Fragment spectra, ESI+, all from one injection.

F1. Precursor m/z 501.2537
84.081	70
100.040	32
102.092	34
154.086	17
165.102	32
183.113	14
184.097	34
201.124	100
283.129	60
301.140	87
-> Likely formula C22H36N4O9 ([M+H]+, ion C22H37N4O9+). Eluted at 261 s.
Chance of each structure for C22H36N4O9 [M+H]+: 16% O=C1CCC(=O)OC(=O)CCC(=O)N(O)CCCCCNC(=O)CCC(=O)N(O)CCCCCN1 (in silico); 84% none of these
Peaks: 84.081 C5H10N+; 100.040 C4H6NO2+; 102.092 C5H12NO+; 154.086 C8H12NO2+; 165.102 C9H13N2O+; 183.113 C9H15N2O2+; 184.097 C9H14NO3+; 201.124 C9H17N2O3+; 283.129 C13H19N2O5+; 301.140 C13H21N2O6+

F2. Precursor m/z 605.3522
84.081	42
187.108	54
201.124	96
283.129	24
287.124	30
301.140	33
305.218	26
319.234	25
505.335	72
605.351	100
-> The ion is C26H49N6O10+. Class: Fatty Acyls. Eluted at 254 s.
Peaks: 84.081 C5H10N+; 187.108 C8H15N2O3+; 201.124 C9H17N2O3+; 283.129 C13H19N2O5+; 287.124 C12H19N2O6+; 301.140 C13H21N2O6+; 305.218 C13H29N4O4+; 319.234 C14H31N4O4+; 505.335 C22H45N6O7+; 605.351 precursor

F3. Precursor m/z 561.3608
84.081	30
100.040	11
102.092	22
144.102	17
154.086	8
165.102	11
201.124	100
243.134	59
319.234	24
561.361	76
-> [M+H]+ of deferoxamine (C25H48N6O8); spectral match. CC(=O)N(O)CCCCCNC(=O)CCC(=O)N(O)CCCCCNC(=O)CCC(=O)N(O)CCCCCN. (Carboxylic acids and derivatives). Eluted at 259 s.
Peaks: 84.081 C5H10N+; 100.040 C4H6NO2+; 102.092 C5H12NO+; 144.102 C7H14NO2+ from *CCCCCN(O)C(C)=O; 154.086 C8H12NO2+; 165.102 C9H13N2O+; 201.124 C9H17N2O3+; 243.134 C11H19N2O4+ from *C(=O)CCC(=O)NCCCCCN(O)C(C)=O; 319.234 C14H31N4O4+ from *N(O)CCCCCNC(=O)CCC(=O)N(O)CCCCCN; 561.361 precursor

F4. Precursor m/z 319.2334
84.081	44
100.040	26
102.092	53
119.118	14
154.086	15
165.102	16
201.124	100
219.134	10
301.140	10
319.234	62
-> Likely formula C14H30N4O4 ([M+H]+, ion C14H31N4O4+). Eluted at 256 s.
Chance of each structure for C14H30N4O4 [M+H]+: 17% NCCCCCN(O)C(=O)CCC(=O)NCCCCCNO (in silico); 4% NCCCCCN(O)C(=O)CCC(=O)N(O)CCCCCN (in silico); 79% none of these
Peaks: 84.081 C5H10N+; 100.040 C4H6NO2+; 102.092 C5H12NO+; 119.118 C5H15N2O+; 154.086 C8H12NO2+; 165.102 C9H13N2O+; 201.124 C9H17N2O3+; 219.134 C9H19N2O4+; 319.234 precursor

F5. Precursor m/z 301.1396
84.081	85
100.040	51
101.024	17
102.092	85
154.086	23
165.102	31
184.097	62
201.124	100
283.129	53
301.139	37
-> The ion is C13H21N2O6+. Eluted at 262 s.
Peaks: 84.081 C5H10N+; 100.040 C4H6NO2+; 101.024 C4H5O3+; 102.092 C5H12NO+; 154.086 C8H12NO2+; 165.102 C9H13N2O+; 184.097 C9H14NO3+; 201.124 C9H17N2O3+; 283.129 C13H19N2O5+; 301.139 precursor

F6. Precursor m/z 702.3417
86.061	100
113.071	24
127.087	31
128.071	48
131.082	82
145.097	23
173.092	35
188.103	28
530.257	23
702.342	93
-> Likely formula C28H47N9O12 ([M+H]+, ion C28H48N9O12+). Eluted at 256 s.
Chance of each structure for C28H47N9O12 [M+H]+: 15% CC(=O)N(O)CCCC1NC(=O)CNC(=O)CNC(=O)C(C)NC(=O)C(CCCN(O)C(C)=O)NC(=O)C(CCCN(O)C(C)=O)NC1=O (in silico); 5% CC(=O)N(O)CCCC1N=C(O)CN=C(O)C(C)N=C(O)CN=C(O)C(CCCN(O)C(C)=O)N=C(O)C(CCCN(O)C(C)=O)N=C1O; 80% none of these
Peaks: 86.061 C4H8NO+; 113.071 C5H9N2O+; 127.087 C6H11N2O+; 128.071 C6H10NO2+; 131.082 C5H11N2O2+; 145.097 C6H13N2O2+; 173.092 C7H13N2O3+; 188.103 C7H14N3O3+; 530.257 C21H36N7O9+; 702.342 precursor

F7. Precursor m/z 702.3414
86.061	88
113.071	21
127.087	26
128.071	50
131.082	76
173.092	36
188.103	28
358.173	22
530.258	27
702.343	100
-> Likely formula C28H47N9O12 ([M+H]+, ion C28H48N9O12+). Eluted at 261 s.
Chance of each structure for C28H47N9O12 [M+H]+: 15% CC(=O)N(O)CCCC1NC(=O)CNC(=O)CNC(=O)C(C)NC(=O)C(CCCN(O)C(C)=O)NC(=O)C(CCCN(O)C(C)=O)NC1=O (in silico); 5% CC(=O)N(O)CCCC1N=C(O)CN=C(O)C(C)N=C(O)CN=C(O)C(CCCN(O)C(C)=O)N=C(O)C(CCCN(O)C(C)=O)N=C1O; 80% none of these
Peaks: 86.061 C4H8NO+; 113.071 C5H9N2O+; 127.087 C6H11N2O+; 128.071 C6H10NO2+; 131.082 C5H11N2O2+; 173.092 C7H13N2O3+; 188.103 C7H14N3O3+; 358.173 C14H24N5O6+; 530.258 C21H36N7O9+; 702.343 precursor

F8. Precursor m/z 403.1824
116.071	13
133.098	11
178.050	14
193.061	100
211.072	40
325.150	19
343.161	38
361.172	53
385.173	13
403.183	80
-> Likely formula C16H26N4O8 ([M+H]+, ion C16H27N4O8+). Eluted at 257 s.
Chance of each structure: 50% CC(=O)N(O)CCCNC(=O)CC1(O)CC(=O)N(CCCN(O)C(C)=O)C1=O as [M+H]+; 25% Schizokinen, CC(=O)N(O)CCCNC(=O)CC(O)(CC(=O)NCCCN(O)C(C)=O)C(=O)O as [M+H-H2O]+; 25% none of these
Peaks: 116.071 C5H10NO2+; 133.098 C5H13N2O2+; 178.050 C9H8NO3+; 193.061 C9H9N2O3+; 211.072 C9H11N2O4+; 325.150 C14H21N4O5+; 343.161 C14H23N4O6+; 361.172 C14H25N4O7+; 385.173 C16H25N4O7+; 403.183 precursor

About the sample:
MS platform: Q Exactive
Sample: material: siderophore standard mixture; run type: standard; dose: 100 uM iron
Dataset: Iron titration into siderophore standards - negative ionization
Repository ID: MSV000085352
